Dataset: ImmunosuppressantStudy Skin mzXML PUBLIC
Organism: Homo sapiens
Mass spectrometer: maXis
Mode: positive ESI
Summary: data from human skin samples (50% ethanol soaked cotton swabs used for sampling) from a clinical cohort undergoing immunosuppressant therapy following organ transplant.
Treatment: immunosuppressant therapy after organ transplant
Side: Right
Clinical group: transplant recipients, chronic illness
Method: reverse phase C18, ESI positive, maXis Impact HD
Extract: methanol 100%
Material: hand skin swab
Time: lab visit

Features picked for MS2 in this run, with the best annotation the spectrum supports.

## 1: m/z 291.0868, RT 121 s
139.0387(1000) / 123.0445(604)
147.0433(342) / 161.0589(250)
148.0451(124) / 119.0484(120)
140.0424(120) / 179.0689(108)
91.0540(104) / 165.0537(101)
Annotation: Peaks explained: 165.0537 C9H9O3+, 161.0589 C10H9O2+, 147.0433 C9H7O2+, 139.0387 C7H7O3+, 123.0445 C7H7O2+, 119.0484 C8H7O+. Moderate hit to epicatechin, Oc1cc(O)c2c(c1)OC(c1ccc(O)c(O)c1)C(O)C2; C15H14O6 as [M+H]+. The formula is firmer than the structure. Could also be 3`,4,4`,5,7-Pentahydroxyflavan (Oc1cc(O)c2c(c1)OC(c1ccc(O)c(O)c1)CC2O). Compound class: Phenylpropanoids and polyketides / Flavonoids.

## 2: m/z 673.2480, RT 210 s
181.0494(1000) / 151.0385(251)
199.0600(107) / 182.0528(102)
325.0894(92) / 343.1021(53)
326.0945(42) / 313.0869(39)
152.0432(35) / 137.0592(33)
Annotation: Ion formula C34H41O14+; adduct and structure open.

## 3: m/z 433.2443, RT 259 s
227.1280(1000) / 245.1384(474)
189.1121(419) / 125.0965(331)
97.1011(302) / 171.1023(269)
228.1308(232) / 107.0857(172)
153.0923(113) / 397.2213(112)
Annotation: Assigned ions: 245.1384 C12H21O5+, 227.1280 C12H19O4+, 189.1121 C9H17O4+. Best ion formula, uncertain: C21H37O9+.

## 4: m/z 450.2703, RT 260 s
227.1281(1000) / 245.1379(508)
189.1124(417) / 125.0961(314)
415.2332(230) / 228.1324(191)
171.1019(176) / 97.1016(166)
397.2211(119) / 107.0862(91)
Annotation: Best ion formula, uncertain: C21H40NO9+.

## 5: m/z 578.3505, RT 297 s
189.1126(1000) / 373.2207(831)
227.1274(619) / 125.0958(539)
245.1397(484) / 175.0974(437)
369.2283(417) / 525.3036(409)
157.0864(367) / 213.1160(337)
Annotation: Ion formula C28H52NO11+; adduct and structure open. Class: Glycerolipids.

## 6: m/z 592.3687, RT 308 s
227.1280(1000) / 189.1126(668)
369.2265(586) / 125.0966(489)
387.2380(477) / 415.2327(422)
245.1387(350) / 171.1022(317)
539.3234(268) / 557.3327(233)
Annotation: Likely formula C29H50O11 ([M+NH4]+, ion C29H54NO11+).

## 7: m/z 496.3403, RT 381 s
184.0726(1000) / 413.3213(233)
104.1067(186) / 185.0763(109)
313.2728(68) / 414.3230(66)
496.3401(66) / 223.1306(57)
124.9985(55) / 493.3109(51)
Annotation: Lipid: LPC 16:0 (C24H50NO7P, [M+H]+).

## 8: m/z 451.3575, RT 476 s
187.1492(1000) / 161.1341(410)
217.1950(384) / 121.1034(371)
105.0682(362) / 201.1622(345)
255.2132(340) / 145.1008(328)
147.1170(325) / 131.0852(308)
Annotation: Ion formula C31H47O2+; adduct and structure open. Class: Prenol lipids.

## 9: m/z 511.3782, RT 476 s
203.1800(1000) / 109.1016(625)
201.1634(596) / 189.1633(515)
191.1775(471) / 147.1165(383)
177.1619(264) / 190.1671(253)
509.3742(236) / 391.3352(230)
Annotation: Peaks explained: 203.1800 C15H23+, 109.1016 C8H13+. Ion formula C33H51O4+; adduct and structure open. Class: Prenol lipids.

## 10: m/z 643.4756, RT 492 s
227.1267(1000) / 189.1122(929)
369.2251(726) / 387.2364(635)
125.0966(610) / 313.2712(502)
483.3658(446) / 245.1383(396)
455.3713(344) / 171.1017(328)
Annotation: Likely formula C36H66O9 ([M+H]+, ion C36H67O9+).

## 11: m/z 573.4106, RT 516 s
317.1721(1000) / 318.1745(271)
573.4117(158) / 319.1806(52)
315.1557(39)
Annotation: Likely formula C33H58O6 ([M+Na]+, ion C33H58NaO6+).

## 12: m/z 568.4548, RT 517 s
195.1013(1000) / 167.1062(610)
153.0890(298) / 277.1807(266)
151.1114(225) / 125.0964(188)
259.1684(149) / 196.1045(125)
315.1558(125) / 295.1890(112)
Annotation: Likely formula C33H58O6 ([M+NH4]+, ion C33H62NO6+).

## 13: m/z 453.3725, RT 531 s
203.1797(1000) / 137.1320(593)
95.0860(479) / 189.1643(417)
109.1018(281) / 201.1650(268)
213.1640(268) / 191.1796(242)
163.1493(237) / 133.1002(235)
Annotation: Ion formula C31H49O2+; adduct and structure open. Class: Prenol lipids.

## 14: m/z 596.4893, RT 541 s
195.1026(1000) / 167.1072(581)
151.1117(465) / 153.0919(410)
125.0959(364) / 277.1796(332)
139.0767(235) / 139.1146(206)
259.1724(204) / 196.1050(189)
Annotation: Assigned ions: 277.1796 C17H25O3+, 195.1026 C11H15O3+, 167.1072 C10H15O2+, 153.0919 C9H13O2+, 151.1117 C10H15O+, 125.0959 C8H13O+. Likely formula C35H62O6 ([M+NH4]+, ion C35H66NO6+).
